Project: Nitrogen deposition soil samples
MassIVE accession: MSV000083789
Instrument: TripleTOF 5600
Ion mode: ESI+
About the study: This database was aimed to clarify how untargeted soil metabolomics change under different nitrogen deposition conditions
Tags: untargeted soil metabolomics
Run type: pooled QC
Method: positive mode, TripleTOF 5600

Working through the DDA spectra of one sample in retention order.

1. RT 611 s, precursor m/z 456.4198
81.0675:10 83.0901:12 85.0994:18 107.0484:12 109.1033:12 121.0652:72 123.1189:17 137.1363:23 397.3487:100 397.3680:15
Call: Ion formula C31H54NO+; adduct and structure open. Estimated probability 0.97.
Annotated peaks: m/z 107.0484 C7H7O+ | m/z 121.0652 C8H9O+ | m/z 397.3487 C28H45O+ (loss of C3H9N)

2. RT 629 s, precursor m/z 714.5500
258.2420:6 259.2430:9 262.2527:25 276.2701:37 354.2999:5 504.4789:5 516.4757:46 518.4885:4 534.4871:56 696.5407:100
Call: Ion C40H76NO9+, likely [M+H]+ of C40H75NO9; structure open. Estimated probability 0.97.
Annotated peaks: m/z 258.2420 C15H32NO2+ | m/z 259.2430 C19H31+ | m/z 262.2527 C18H32N+ | m/z 276.2701 C19H34N+ | m/z 354.2999 C21H40NO3+ | m/z 504.4789 C33H62NO2+ | m/z 516.4757 C34H62NO2+ | m/z 534.4871 C34H64NO3+ | m/z 696.5407 C40H74NO8+ (loss of H2O)

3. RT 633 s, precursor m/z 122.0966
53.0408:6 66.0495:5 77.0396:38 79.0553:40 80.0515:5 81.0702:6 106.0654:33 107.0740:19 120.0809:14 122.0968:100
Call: Ion formula C8H12N+; adduct and structure open. Likely class: Pyridines and derivatives. Estimated probability 1.00.
Annotated peaks: m/z 77.0396 C6H5+ (loss of C2H7N) | m/z 79.0553 C6H7+ (loss of C2H5N) | m/z 81.0702 C6H9+ (loss of C2H3N) | m/z 106.0654 C7H8N+ (loss of CH4) | m/z 122.0968 C8H12N+ (precursor)

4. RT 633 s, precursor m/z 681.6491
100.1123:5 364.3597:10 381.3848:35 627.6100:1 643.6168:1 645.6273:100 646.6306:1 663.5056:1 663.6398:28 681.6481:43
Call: Ion C42H85N2O4+, likely [M+H]+ of C42H84N2O4; structure open. Likely class: Fatty Acyls. Estimated probability 0.98.
Annotated peaks: m/z 100.1123 C6H14N+ | m/z 364.3597 C24H46NO+ | m/z 381.3848 C24H49N2O+ | m/z 645.6273 C42H81N2O2+ (loss of 2 H2O) | m/z 663.6398 C42H83N2O3+ (loss of H2O) | m/z 681.6481 C42H85N2O4+ (precursor)
Structure candidates for C42H84N2O4 [M+H]+, most likely first: CCCCCCC(O)CCCCCCCCCCC(=O)NCCCCCCNC(=O)CCCCCCCCCCC(O)CCCCCC: 0.46 | CCCCCCCCC(O)CCCCCCCCC(=O)NCCCCCCNC(=O)CCCCCCCCC(O)CCCCCCCC: 0.05 | something else: 0.49

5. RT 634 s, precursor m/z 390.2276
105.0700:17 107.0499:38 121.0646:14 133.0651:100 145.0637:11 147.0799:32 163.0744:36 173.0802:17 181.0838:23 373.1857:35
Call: Ion formula C22H32NO5+; adduct and structure open. Estimated probability 0.99.
Annotated peaks: m/z 105.0700 C8H9+ | m/z 107.0499 C7H7O+ | m/z 121.0646 C8H9O+ | m/z 133.0651 C9H9O+ | m/z 145.0637 C10H9O+ | m/z 147.0799 C10H11O+ | m/z 163.0744 C10H11O2+ | m/z 173.0802 C8H13O4+

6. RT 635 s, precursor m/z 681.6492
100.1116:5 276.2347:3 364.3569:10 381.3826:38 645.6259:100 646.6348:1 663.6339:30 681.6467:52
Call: Ion C42H85N2O4+, likely [M+H]+ of C42H84N2O4; structure open. Likely class: Fatty Acyls. Estimated probability 0.98.
Annotated peaks: m/z 100.1116 C6H14N+ | m/z 364.3569 C24H46NO+ | m/z 381.3826 C24H49N2O+ | m/z 645.6259 C42H81N2O2+ (loss of 2 H2O) | m/z 681.6467 C42H85N2O4+ (precursor)
Structure candidates for C42H84N2O4 [M+H]+, most likely first: CCCCCCC(O)CCCCCCCCCCC(=O)NCCCCCCNC(=O)CCCCCCCCCCC(O)CCCCCC: 0.46 | CCCCCCCCC(O)CCCCCCCCC(=O)NCCCCCCNC(=O)CCCCCCCCC(O)CCCCCCCC: 0.05 | something else: 0.49

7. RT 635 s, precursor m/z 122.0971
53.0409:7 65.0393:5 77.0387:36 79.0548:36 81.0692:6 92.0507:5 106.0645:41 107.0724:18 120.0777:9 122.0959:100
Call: Ion C8H12N+, likely [M+H]+ of C8H11N; structure open. Estimated probability 0.98.
Annotated peaks: m/z 65.0393 C5H5+ (loss of C3H7N) | m/z 77.0387 C6H5+ (loss of C2H7N) | m/z 79.0548 C6H7+ (loss of C2H5N) | m/z 81.0692 C6H9+ (loss of C2H3N) | m/z 92.0507 C6H6N+ (loss of C2H6) | m/z 106.0645 C7H8N+ (loss of CH4) | m/z 122.0959 C8H12N+ (precursor)
Structure candidates for C8H11N [M+H]+, most likely first: 2,4,6-Trimethylpyridine, Cc1cc(C)nc(C)c1: 0.28 | 2,3,6-trimethylpyridine, Cc1ccc(C)c(C)n1: 0.06 | 2,3,5-Trimethylpyridine, Cc1cnc(C)c(C)c1: 0.04 | something else: 0.62

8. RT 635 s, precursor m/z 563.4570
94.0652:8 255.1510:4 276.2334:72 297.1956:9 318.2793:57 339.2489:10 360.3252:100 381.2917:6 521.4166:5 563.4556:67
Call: Ion C37H59N2O2+, likely [M+H]+ of C37H58N2O2; structure open. Likely class: Benzene and substituted derivatives. Estimated probability 0.97.
Annotated peaks: m/z 94.0652 C6H8N+ | m/z 276.2334 C18H30NO+ | m/z 297.1956 C19H25N2O+ | m/z 318.2793 C21H36NO+ | m/z 360.3252 C24H42NO+ | m/z 381.2917 C25H37N2O+ | m/z 563.4556 C37H59N2O2+ (precursor)
Structure candidates for C37H58N2O2 [M+H]+, most likely first: CCCCCCCCCCCC(=O)N(C(=O)Nc1c(C(C)C)cccc1C(C)C)c1c(C(C)C)cccc1C(C)C (in silico): 0.15 | something else: 0.85

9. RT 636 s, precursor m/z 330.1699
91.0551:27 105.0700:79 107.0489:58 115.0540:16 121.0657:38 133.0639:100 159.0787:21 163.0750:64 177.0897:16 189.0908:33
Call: Formula C19H20O4, ion [M+NH4]+. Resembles 2,2`-{Methylenebis[(4,1-phenylene)oxymethylene]}bis(oxirane) (c1cc(OCC2CO2)ccc1Cc1ccc(OCC2CO2)cc1) but not peak for peak; possibly an isomer.
Annotated peaks: m/z 91.0551 C7H7+ | m/z 107.0489 C7H7O+ | m/z 115.0540 C9H7+ | m/z 121.0657 C8H9O+ | m/z 133.0639 C9H9O+ | m/z 163.0750 C10H11O2+ | m/z 189.0908 C12H13O2+

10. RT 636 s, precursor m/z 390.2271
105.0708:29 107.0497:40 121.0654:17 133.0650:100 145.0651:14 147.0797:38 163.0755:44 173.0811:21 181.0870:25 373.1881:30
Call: Ion formula C22H32NO5+; adduct and structure open. Estimated probability 0.99.
Annotated peaks: m/z 105.0708 C8H9+ | m/z 107.0497 C7H7O+ | m/z 121.0654 C8H9O+ | m/z 133.0650 C9H9O+ | m/z 145.0651 C10H9O+ | m/z 147.0797 C10H11O+ | m/z 163.0755 C10H11O2+ | m/z 173.0811 C8H13O4+ | m/z 181.0870 C10H13O3+

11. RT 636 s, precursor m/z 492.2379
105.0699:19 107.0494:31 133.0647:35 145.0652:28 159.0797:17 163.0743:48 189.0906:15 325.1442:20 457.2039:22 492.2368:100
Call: Ion formula C29H34NO6+; adduct and structure open. Estimated probability 0.99.
Annotated peaks: m/z 105.0699 C8H9+ | m/z 107.0494 C7H7O+ | m/z 133.0647 C9H9O+ | m/z 145.0652 C10H9O+ | m/z 159.0797 C11H11O+ | m/z 163.0743 C10H11O2+ | m/z 189.0906 C12H13O2+ | m/z 325.1442 C20H21O4+ | m/z 457.2039 C29H29O5+ (loss of H2O + NH3) | m/z 492.2368 C29H34NO6+ (precursor)

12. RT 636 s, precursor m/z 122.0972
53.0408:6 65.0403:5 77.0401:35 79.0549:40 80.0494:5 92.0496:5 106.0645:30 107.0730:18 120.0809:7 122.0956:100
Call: Ion C8H12N+, likely [M+H]+ of C8H11N; structure open. Likely class: Pyridines and derivatives. Estimated probability 0.99.
Annotated peaks: m/z 79.0549 C6H7+ (loss of C2H5N) | m/z 80.0494 C5H6N+ (loss of C3H6) | m/z 92.0496 C6H6N+ (loss of C2H6) | m/z 106.0645 C7H8N+ (loss of CH4) | m/z 122.0956 C8H12N+ (precursor)
Structure candidates for C8H11N [M+H]+, most likely first: 2,4,6-Trimethylpyridine, Cc1cc(C)nc(C)c1: 0.28 | 2,3,6-trimethylpyridine, Cc1ccc(C)c(C)n1: 0.06 | 2,3,5-Trimethylpyridine, Cc1cnc(C)c(C)c1: 0.04 | something else: 0.62

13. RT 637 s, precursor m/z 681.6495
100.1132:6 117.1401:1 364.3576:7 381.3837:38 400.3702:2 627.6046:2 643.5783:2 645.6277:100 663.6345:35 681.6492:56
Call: Ion C42H85N2O4+, likely [M+H]+ of C42H84N2O4; structure open. Likely class: Fatty Acyls. Estimated probability 0.98.
Annotated peaks: m/z 100.1132 C6H14N+ | m/z 364.3576 C24H46NO+ | m/z 381.3837 C24H49N2O+ | m/z 645.6277 C42H81N2O2+ (loss of 2 H2O) | m/z 681.6492 C42H85N2O4+ (precursor)
Structure candidates for C42H84N2O4 [M+H]+, most likely first: CCCCCCC(O)CCCCCCCCCCC(=O)NCCCCCCNC(=O)CCCCCCCCCCC(O)CCCCCC: 0.46 | CCCCCCCCC(O)CCCCCCCCC(=O)NCCCCCCNC(=O)CCCCCCCCC(O)CCCCCCCC: 0.05 | something else: 0.49

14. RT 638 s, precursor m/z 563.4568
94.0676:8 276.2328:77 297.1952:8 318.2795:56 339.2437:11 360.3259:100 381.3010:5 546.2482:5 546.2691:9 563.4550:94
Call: Ion C37H59N2O2+, likely [M+H]+ of C37H58N2O2; structure open. Likely class: Benzene and substituted derivatives. Estimated probability 0.96.
Annotated peaks: m/z 276.2328 C18H30NO+ | m/z 297.1952 C19H25N2O+ | m/z 318.2795 C21H36NO+ | m/z 339.2437 C22H31N2O+ | m/z 360.3259 C24H42NO+ | m/z 563.4550 C37H59N2O2+ (precursor)
Structure candidates for C37H58N2O2 [M+H]+, most likely first: CCCCCCCCCCCC(=O)N(C(=O)Nc1c(C(C)C)cccc1C(C)C)c1c(C(C)C)cccc1C(C)C (in silico): 0.15 | something else: 0.85

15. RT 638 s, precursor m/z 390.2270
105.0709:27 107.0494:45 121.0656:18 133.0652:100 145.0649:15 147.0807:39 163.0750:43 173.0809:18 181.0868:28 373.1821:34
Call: Ion formula C22H32NO5+; adduct and structure open. Estimated probability 0.99.
Annotated peaks: m/z 105.0709 C8H9+ | m/z 107.0494 C7H7O+ | m/z 121.0656 C8H9O+ | m/z 133.0652 C9H9O+ | m/z 145.0649 C10H9O+ | m/z 147.0807 C10H11O+ | m/z 163.0750 C10H11O2+ | m/z 173.0809 C8H13O4+ | m/z 181.0868 C10H13O3+

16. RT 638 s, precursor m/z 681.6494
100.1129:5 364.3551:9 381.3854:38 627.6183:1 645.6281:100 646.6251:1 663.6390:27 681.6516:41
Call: Ion formula C42H85N2O4+; adduct and structure open. Likely class: Fatty Acyls. Estimated probability 0.98.
Annotated peaks: m/z 100.1129 C6H14N+ | m/z 364.3551 C24H46NO+ | m/z 381.3854 C24H49N2O+ | m/z 645.6281 C42H81N2O2+ (loss of 2 H2O) | m/z 663.6390 C42H83N2O3+ (loss of H2O) | m/z 681.6516 C42H85N2O4+ (precursor)

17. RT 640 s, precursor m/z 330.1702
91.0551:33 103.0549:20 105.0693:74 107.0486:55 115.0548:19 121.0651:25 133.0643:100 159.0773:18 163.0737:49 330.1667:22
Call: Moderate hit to 2,2`-{Methylenebis[(4,1-phenylene)oxymethylene]}bis(oxirane), c1cc(OCC2CO2)ccc1Cc1ccc(OCC2CO2)cc1; C19H20O4 as [M+NH4]+. The formula is firmer than the structure.
Annotated peaks: m/z 91.0551 C7H7+ | m/z 103.0549 C8H7+ | m/z 107.0486 C7H7O+ | m/z 115.0548 C9H7+ | m/z 121.0651 C8H9O+ | m/z 133.0643 C9H9O+ | m/z 330.1667 C19H24NO4+ (precursor)

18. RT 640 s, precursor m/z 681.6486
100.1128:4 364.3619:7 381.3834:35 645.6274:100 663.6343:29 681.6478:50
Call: Ion formula C42H85N2O4+; adduct and structure open. Estimated probability 0.98.
Annotated peaks: m/z 381.3834 C24H49N2O+ | m/z 645.6274 C42H81N2O2+ (loss of 2 H2O) | m/z 681.6478 C42H85N2O4+ (precursor)

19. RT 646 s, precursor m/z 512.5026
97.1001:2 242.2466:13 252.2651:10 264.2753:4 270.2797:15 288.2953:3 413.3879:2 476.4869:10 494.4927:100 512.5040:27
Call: Ion C32H66NO3+, likely [M+H]+ of C32H65NO3; structure open. Likely class: Sphingolipids. Estimated probability 0.99.
Annotated peaks: m/z 242.2466 C15H32NO+ | m/z 270.2797 C17H36NO+ | m/z 476.4869 C32H62NO+ (loss of 2 H2O) | m/z 494.4927 C32H64NO2+ (loss of H2O) | m/z 512.5040 C32H66NO3+ (precursor)

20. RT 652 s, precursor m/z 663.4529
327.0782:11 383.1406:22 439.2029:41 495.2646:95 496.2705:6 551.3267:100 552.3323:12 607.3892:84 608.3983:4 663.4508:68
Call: Level 2: Tris(2,4-di-tert-butylphenyl)phosphate | C42H63O4P | [M+H]+ | CC(C)(C)c1ccc(OP(=O)(Oc2ccc(C(C)(C)C)cc2C(C)(C)C)Oc2ccc(C(C)(C)C)cc2C(C)(C)C)c(C(C)(C)C)c1.
Annotated peaks: m/z 383.1406 C22H24O4P+ | m/z 439.2029 C26H32O4P+ | m/z 495.2646 C30H40O4P+ | m/z 551.3267 C34H48O4P+ | m/z 607.3892 C38H56O4P+ (loss of C4H8) | m/z 663.4508 C42H64O4P+ (precursor)

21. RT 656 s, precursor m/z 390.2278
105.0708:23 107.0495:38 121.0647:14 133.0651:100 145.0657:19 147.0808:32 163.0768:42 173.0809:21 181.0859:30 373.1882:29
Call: Ion formula C22H32NO5+; adduct and structure open. Estimated probability 0.99.
Annotated peaks: m/z 105.0708 C8H9+ | m/z 107.0495 C7H7O+ | m/z 121.0647 C8H9O+ | m/z 133.0651 C9H9O+ | m/z 145.0657 C10H9O+ | m/z 147.0808 C10H11O+ | m/z 163.0768 C10H11O2+ | m/z 173.0809 C8H13O4+ | m/z 181.0859 C10H13O3+

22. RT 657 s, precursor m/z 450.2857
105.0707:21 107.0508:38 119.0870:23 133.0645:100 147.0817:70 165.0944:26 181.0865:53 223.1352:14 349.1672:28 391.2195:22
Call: Ion C25H40NO6+, likely [M+NH4]+ of C25H36O6; structure open. Likely class: Benzene and substituted derivatives. Estimated probability 0.98.
Annotated peaks: m/z 105.0707 C8H9+ | m/z 119.0870 C9H11+ | m/z 133.0645 C9H9O+ | m/z 147.0817 C10H11O+ | m/z 181.0865 C10H13O3+ | m/z 349.1672 C19H25O6+

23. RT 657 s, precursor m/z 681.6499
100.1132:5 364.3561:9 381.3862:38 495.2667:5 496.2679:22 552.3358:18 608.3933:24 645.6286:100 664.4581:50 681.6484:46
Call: Ion C42H85N2O4+, likely [M+H]+ of C42H84N2O4; structure open. Likely class: Fatty Acyls. Estimated probability 0.93.
Annotated peaks: m/z 100.1132 C6H14N+ | m/z 364.3561 C24H46NO+ | m/z 381.3862 C24H49N2O+ | m/z 645.6286 C42H81N2O2+ (loss of 2 H2O) | m/z 681.6484 C42H85N2O4+ (precursor)
Structure candidates for C42H84N2O4 [M+H]+, most likely first: CCCCCCC(O)CCCCCCCCCCC(=O)NCCCCCCNC(=O)CCCCCCCCCCC(O)CCCCCC: 0.24 | CCCCCCCCC(O)CCCCCCCCC(=O)NCCCCCCNC(=O)CCCCCCCCC(O)CCCCCCCC: 0.05 | something else: 0.71

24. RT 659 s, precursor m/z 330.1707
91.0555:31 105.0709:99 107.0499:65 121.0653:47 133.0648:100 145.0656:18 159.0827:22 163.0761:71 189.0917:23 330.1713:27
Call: [M+NH4]+ of C19H20O4. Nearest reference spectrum 2,2`-{Methylenebis[(4,1-phenylene)oxymethylene]}bis(oxirane), O(CC1CO1)c1ccc(Cc2ccc(OCC3CO3)cc2)cc1; the fit is partial, so an isomer is as likely.
Annotated peaks: m/z 91.0555 C7H7+ | m/z 107.0499 C7H7O+ | m/z 121.0653 C8H9O+ | m/z 133.0648 C9H9O+ | m/z 145.0656 C10H9O+ | m/z 163.0761 C10H11O2+ | m/z 189.0917 C12H13O2+ | m/z 330.1713 C19H24NO4+ (precursor)

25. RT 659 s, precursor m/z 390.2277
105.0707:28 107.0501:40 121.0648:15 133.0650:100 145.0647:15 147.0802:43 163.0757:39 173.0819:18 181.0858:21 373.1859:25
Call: Ion formula C22H32NO5+; adduct and structure open. Estimated probability 0.99.
Annotated peaks: m/z 105.0707 C8H9+ | m/z 107.0501 C7H7O+ | m/z 121.0648 C8H9O+ | m/z 133.0650 C9H9O+ | m/z 145.0647 C10H9O+ | m/z 147.0802 C10H11O+ | m/z 163.0757 C10H11O2+ | m/z 173.0819 C8H13O4+ | m/z 181.0858 C10H13O3+

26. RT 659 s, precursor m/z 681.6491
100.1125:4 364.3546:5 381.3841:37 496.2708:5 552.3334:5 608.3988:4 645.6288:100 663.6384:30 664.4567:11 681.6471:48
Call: Ion formula C42H85N2O4+; adduct and structure open. Likely class: Fatty Acyls. Estimated probability 0.98.
Annotated peaks: m/z 100.1125 C6H14N+ | m/z 381.3841 C24H49N2O+ | m/z 645.6288 C42H81N2O2+ (loss of 2 H2O) | m/z 663.6384 C42H83N2O3+ (loss of H2O) | m/z 681.6471 C42H85N2O4+ (precursor)

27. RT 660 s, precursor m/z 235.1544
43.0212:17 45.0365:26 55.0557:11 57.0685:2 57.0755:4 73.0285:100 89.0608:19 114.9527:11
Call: Ion C11H23O5+, likely [M+H]+ of C11H22O5; structure open. Likely class: Carboxylic acids and derivatives. Estimated probability 0.97.
Annotated peaks: m/z 73.0285 C3H5O2+ | m/z 89.0608 C4H9O2+
Structure candidates for C11H22O5 [M+H]+, most likely first: 2-[2-(2-butoxyethoxy)ethoxy]ethyl formate, CCCCOCCOCCOCCOC=O: 0.20 | something else: 0.80

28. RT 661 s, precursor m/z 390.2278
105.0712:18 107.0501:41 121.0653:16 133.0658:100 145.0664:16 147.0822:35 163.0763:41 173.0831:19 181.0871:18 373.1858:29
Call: Ion formula C22H32NO5+; adduct and structure open. Estimated probability 0.99.
Annotated peaks: m/z 105.0712 C8H9+ | m/z 107.0501 C7H7O+ | m/z 121.0653 C8H9O+ | m/z 133.0658 C9H9O+ | m/z 163.0763 C10H11O2+ | m/z 181.0871 C10H13O3+

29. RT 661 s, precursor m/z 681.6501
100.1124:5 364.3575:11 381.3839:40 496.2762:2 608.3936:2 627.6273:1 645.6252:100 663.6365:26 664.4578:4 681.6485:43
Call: Ion C42H85N2O4+, likely [M+H]+ of C42H84N2O4; structure open. Likely class: Fatty Acyls. Estimated probability 0.98.
Annotated peaks: m/z 100.1124 C6H14N+ | m/z 364.3575 C24H46NO+ | m/z 381.3839 C24H49N2O+ | m/z 645.6252 C42H81N2O2+ (loss of 2 H2O) | m/z 663.6365 C42H83N2O3+ (loss of H2O) | m/z 681.6485 C42H85N2O4+ (precursor)
Structure candidates for C42H84N2O4 [M+H]+, most likely first: CCCCCCC(O)CCCCCCCCCCC(=O)NCCCCCCNC(=O)CCCCCCCCCCC(O)CCCCCC: 0.46 | CCCCCCCCC(O)CCCCCCCCC(=O)NCCCCCCNC(=O)CCCCCCCCC(O)CCCCCCCC: 0.05 | something else: 0.49

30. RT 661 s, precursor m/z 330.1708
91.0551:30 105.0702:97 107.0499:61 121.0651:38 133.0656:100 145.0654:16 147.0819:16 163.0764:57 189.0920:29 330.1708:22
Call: Tentative: 2,2`-{Methylenebis[(4,1-phenylene)oxymethylene]}bis(oxirane) (C19H20O4, [M+NH4]+), C(c1ccc(OCC2CO2)cc1)c1ccc(OCC2CO2)cc1, or a close isomer.
Annotated peaks: m/z 91.0551 C7H7+ | m/z 107.0499 C7H7O+ | m/z 121.0651 C8H9O+ | m/z 133.0656 C9H9O+ | m/z 145.0654 C10H9O+ | m/z 147.0819 C10H11O+ | m/z 163.0764 C10H11O2+ | m/z 189.0920 C12H13O2+ | m/z 330.1708 C19H24NO4+ (precursor)

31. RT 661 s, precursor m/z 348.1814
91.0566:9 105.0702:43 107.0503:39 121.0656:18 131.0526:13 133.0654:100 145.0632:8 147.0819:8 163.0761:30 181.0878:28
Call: Ion formula C19H26NO5+; adduct and structure open. Estimated probability 1.00.
Annotated peaks: m/z 105.0702 C8H9+ | m/z 107.0503 C7H7O+ | m/z 121.0656 C8H9O+ | m/z 133.0654 C9H9O+ | m/z 147.0819 C10H11O+ | m/z 163.0761 C10H11O2+

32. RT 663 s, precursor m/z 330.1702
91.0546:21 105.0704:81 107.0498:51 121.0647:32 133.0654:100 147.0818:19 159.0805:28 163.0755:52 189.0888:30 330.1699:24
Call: [M+NH4]+ of C19H20O4. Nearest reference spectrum 2,2`-{Methylenebis[(4,1-phenylene)oxymethylene]}bis(oxirane), c1cc(OCC2CO2)ccc1Cc1ccc(OCC2CO2)cc1; the fit is partial, so an isomer is as likely.
Annotated peaks: m/z 91.0546 C7H7+ | m/z 107.0498 C7H7O+ | m/z 121.0647 C8H9O+ | m/z 133.0654 C9H9O+ | m/z 147.0818 C10H11O+ | m/z 159.0805 C11H11O+ | m/z 163.0755 C10H11O2+ | m/z 330.1699 C19H24NO4+ (precursor)

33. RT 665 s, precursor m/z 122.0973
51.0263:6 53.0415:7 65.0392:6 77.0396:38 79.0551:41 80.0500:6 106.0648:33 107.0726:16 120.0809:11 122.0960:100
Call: Ion C8H12N+, likely [M+H]+ of C8H11N; structure open. Estimated probability 1.00.
Annotated peaks: m/z 65.0392 C5H5+ (loss of C3H7N) | m/z 77.0396 C6H5+ (loss of C2H7N) | m/z 79.0551 C6H7+ (loss of C2H5N) | m/z 80.0500 C5H6N+ (loss of C3H6) | m/z 106.0648 C7H8N+ (loss of CH4) | m/z 122.0960 C8H12N+ (precursor)
Structure candidates for C8H11N [M+H]+, most likely first: 2,4,6-Trimethylpyridine, Cc1cc(C)nc(C)c1: 0.28 | 2,3,6-trimethylpyridine, Cc1ccc(C)c(C)n1: 0.06 | 2,3,5-Trimethylpyridine, Cc1cnc(C)c(C)c1: 0.04 | something else: 0.62

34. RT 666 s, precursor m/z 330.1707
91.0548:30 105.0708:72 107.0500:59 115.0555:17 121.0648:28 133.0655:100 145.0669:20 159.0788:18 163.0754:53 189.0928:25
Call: Level 3: C19H20O4 | [M+NH4]+ | 2,2`-{Methylenebis[(4,1-phenylene)oxymethylene]}bis(oxirane) or isomer | c1cc(OCC2CO2)ccc1Cc1ccc(OCC2CO2)cc1.
Annotated peaks: m/z 91.0548 C7H7+ | m/z 107.0500 C7H7O+ | m/z 115.0555 C9H7+ | m/z 121.0648 C8H9O+ | m/z 133.0655 C9H9O+ | m/z 163.0754 C10H11O2+

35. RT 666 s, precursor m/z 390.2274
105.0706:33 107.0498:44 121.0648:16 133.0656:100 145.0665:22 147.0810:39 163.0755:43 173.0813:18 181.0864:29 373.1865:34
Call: Ion formula C22H32NO5+; adduct and structure open. Estimated probability 0.99.
Annotated peaks: m/z 105.0706 C8H9+ | m/z 107.0498 C7H7O+ | m/z 121.0648 C8H9O+ | m/z 133.0656 C9H9O+ | m/z 147.0810 C10H11O+ | m/z 163.0755 C10H11O2+ | m/z 173.0813 C8H13O4+ | m/z 181.0864 C10H13O3+

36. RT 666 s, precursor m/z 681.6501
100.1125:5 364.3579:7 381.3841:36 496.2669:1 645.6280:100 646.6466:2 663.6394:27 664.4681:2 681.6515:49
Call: Ion C42H85N2O4+, likely [M+H]+ of C42H84N2O4; structure open. Likely class: Fatty Acyls. Estimated probability 0.98.
Annotated peaks: m/z 100.1125 C6H14N+ | m/z 364.3579 C24H46NO+ | m/z 381.3841 C24H49N2O+ | m/z 645.6280 C42H81N2O2+ (loss of 2 H2O) | m/z 663.6394 C42H83N2O3+ (loss of H2O) | m/z 681.6515 C42H85N2O4+ (precursor)
Structure candidates for C42H84N2O4 [M+H]+, most likely first: CCCCCCC(O)CCCCCCCCCCC(=O)NCCCCCCNC(=O)CCCCCCCCCCC(O)CCCCCC: 0.46 | CCCCCCCCC(O)CCCCCCCCC(=O)NCCCCCCNC(=O)CCCCCCCCC(O)CCCCCCCC: 0.05 | something else: 0.49

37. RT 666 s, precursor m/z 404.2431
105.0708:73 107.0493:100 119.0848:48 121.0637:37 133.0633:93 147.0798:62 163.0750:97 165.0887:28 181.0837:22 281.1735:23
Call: Ion formula C23H34NO5+; adduct and structure open. Estimated probability 0.98.
Annotated peaks: m/z 105.0708 C8H9+ | m/z 107.0493 C7H7O+ | m/z 119.0848 C9H11+ | m/z 121.0637 C8H9O+ | m/z 147.0798 C10H11O+ | m/z 163.0750 C10H11O2+ | m/z 281.1735 C16H25O4+

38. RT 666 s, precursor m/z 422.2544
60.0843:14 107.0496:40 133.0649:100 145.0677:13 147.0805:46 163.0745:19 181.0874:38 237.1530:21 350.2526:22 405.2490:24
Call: Ion formula C23H36NO6+; adduct and structure open. Estimated probability 0.99.
Annotated peaks: m/z 107.0496 C7H7O+ | m/z 133.0649 C9H9O+ | m/z 147.0805 C10H11O+ | m/z 163.0745 C10H11O2+ | m/z 181.0874 C10H13O3+
